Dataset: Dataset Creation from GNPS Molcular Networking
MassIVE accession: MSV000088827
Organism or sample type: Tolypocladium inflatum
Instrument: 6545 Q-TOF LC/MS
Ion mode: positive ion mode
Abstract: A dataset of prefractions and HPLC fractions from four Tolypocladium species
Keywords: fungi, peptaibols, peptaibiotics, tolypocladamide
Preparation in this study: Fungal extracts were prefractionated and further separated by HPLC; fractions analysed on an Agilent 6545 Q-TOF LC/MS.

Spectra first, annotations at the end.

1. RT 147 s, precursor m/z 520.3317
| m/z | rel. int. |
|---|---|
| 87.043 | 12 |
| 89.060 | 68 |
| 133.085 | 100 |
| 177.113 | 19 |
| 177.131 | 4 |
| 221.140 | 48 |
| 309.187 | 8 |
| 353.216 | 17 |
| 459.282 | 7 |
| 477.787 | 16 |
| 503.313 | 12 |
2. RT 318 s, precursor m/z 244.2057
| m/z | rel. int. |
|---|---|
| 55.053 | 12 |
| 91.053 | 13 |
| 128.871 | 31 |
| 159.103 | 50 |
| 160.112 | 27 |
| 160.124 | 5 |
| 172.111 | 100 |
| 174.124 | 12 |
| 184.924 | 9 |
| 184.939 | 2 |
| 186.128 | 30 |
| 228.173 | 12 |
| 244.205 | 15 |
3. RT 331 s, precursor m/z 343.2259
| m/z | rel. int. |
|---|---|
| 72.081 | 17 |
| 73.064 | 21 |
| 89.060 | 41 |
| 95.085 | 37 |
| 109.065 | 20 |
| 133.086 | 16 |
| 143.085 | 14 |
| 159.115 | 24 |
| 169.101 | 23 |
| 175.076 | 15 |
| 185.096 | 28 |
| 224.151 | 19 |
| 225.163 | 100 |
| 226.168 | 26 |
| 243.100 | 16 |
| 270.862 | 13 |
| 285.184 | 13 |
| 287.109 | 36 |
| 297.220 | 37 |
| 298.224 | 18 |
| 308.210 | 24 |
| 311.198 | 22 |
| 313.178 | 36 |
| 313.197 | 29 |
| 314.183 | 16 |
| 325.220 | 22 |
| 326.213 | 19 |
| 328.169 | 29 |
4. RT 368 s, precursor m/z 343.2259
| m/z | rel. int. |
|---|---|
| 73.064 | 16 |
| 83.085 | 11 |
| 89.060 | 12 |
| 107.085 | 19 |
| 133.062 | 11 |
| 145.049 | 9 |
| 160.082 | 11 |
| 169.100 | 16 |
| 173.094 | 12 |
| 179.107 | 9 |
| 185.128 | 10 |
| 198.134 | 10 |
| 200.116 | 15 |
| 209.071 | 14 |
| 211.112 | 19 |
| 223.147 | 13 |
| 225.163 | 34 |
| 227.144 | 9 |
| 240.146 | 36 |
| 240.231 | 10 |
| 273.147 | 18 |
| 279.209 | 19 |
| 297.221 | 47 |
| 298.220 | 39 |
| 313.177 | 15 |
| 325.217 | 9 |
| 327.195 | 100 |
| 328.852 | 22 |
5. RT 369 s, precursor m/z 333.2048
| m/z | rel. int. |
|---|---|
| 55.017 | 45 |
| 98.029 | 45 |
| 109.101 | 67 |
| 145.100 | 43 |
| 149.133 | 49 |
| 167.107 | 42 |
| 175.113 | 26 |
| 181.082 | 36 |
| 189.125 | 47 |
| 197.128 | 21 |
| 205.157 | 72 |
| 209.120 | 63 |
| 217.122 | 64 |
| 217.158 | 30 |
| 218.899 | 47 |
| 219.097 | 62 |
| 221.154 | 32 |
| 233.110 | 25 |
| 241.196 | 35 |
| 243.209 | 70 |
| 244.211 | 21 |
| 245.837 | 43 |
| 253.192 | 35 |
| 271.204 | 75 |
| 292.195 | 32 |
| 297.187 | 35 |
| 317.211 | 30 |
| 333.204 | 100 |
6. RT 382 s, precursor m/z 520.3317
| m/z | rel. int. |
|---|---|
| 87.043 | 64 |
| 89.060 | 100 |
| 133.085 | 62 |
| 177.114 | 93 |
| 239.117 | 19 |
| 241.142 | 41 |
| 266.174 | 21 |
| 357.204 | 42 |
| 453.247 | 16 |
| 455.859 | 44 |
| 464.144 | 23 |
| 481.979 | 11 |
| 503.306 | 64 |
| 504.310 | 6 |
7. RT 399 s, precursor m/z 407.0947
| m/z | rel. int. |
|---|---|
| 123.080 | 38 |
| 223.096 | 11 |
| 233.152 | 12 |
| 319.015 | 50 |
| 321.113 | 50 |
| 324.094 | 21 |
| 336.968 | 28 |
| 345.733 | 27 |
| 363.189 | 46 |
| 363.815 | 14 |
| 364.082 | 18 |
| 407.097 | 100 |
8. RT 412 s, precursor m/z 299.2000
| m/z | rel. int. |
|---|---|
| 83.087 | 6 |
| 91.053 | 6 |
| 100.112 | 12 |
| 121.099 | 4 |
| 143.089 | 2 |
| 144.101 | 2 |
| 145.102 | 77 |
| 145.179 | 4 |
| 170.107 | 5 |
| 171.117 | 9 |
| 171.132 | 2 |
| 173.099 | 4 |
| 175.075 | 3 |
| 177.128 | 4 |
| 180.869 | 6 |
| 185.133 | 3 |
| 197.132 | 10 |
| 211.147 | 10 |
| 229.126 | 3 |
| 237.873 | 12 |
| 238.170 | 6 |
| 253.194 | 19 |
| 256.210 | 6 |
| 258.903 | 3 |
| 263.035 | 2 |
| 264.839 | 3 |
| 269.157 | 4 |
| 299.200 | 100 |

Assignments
1 (520.3317): Ion formula C22H50NO12+; adduct and structure open.
Fragment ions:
  459.282 = C20H43O11+ (C2H7NO lost)
  221.140 = C13H19NO2+•
  177.113 = C8H17O4+
  133.085 = C6H13O3+
  89.060 = C4H9O2+
2 (244.2057): Ion formula C17H26N+; adduct and structure open.
Fragment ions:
  244.205 = C17H26N+ precursor
  228.173 = C16H22N+ (CH4 lost)
  186.128 = C13H16N+ (C4H10 lost)
  172.111 = C12H14N+ (C5H12 lost)
  160.112 = C11H14N+ (C6H12 lost)
  159.103 = C11H13N+•
  55.053 = C4H7+ (C13H19N lost)
3 (343.2259): Ion formula C22H31O3+; adduct and structure open.
Fragment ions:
  313.178 = C20H25O3+ (C2H6 lost)
  297.220 = C21H29O+ (CH2O2 lost)
  285.184 = C19H25O2+ (C3H6O lost)
  225.163 = C17H21+ (C5H10O3 lost)
  185.096 = C13H13O+ (C9H18O2 lost)
  175.076 = C11H11O2+ (C11H20O lost)
  169.101 = C13H13+ (C9H18O3 lost)
  143.085 = C11H11+
  109.065 = C7H9O+
  95.085 = C7H11+
  73.064 = C4H9O+
4 (343.2259): Ion formula C22H31O3+; adduct and structure open.
Fragment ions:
  327.195 = C21H27O3+ (CH4 lost)
  325.217 = C22H29O2+ (H2O lost)
  297.221 = C21H29O+ (CH2O2 lost)
  279.209 = C21H27+ (CH2O2 + H2O lost)
  273.147 = C17H21O3+ (C5H10 lost)
  227.144 = C16H19O+ (C6H12O2 lost)
  225.163 = C17H21+ (C5H10O3 lost)
  223.147 = C17H19+ (C5H12O3 lost)
  211.112 = C15H15O+ (C7H16O2 lost)
  179.107 = C11H15O2+ (C11H16O lost)
  169.100 = C13H13+ (C9H18O3 lost)
  107.085 = C8H11+
  83.085 = C6H11+
  73.064 = C4H9O+
5 (333.2048): Ion formula C20H29O4+; adduct and structure open.
Fragment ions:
  333.204 = C20H29O4+ precursor
  271.204 = C19H27O+ (CH2O3 lost)
  243.209 = C18H27+ (C2H2O4 lost)
  241.196 = C18H25+ (C2H4O4 lost)
  221.154 = C14H21O2+ (C6H8O2 lost)
  217.158 = C15H21O+ (C5H8O3 lost)
  217.122 = C14H17O2+ (C6H12O2 lost)
  205.157 = C14H21O+ (C6H8O3 lost)
  167.107 = C10H15O2+ (C10H14O2 lost)
  149.133 = C11H17+ (C9H12O4 lost)
  145.100 = C11H13+ (C9H16O4 lost)
  109.101 = C8H13+
  55.017 = C3H3O+
6 (520.3317): Ion formula C22H50NO12+; adduct and structure open. Class: Organooxygen compounds. (p = 0.96).
Fragment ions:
  503.306 = C22H47O12+ (NH3 lost)
  266.174 = C15H24NO3+
  241.142 = C13H21O4+
  177.114 = C11H15NO+•
  133.085 = C6H13O3+
  89.060 = C4H9O2+
7 (407.0947): No annotation.
8 (299.2000): Ion formula C20H27O2+; adduct and structure open. (p = 0.96).
Fragment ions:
  299.200 = C20H27O2+ precursor
  253.194 = C19H25+ (CH2O2 lost)
  211.147 = C16H19+ (C4H8O2 lost)
  197.132 = C15H17+ (C5H10O2 lost)
  177.128 = C12H17O+ (C8H10O lost)
  171.117 = C13H15+ (C7H12O2 lost)
  145.102 = C11H13+ (C9H14O2 lost)
  91.053 = C7H7+
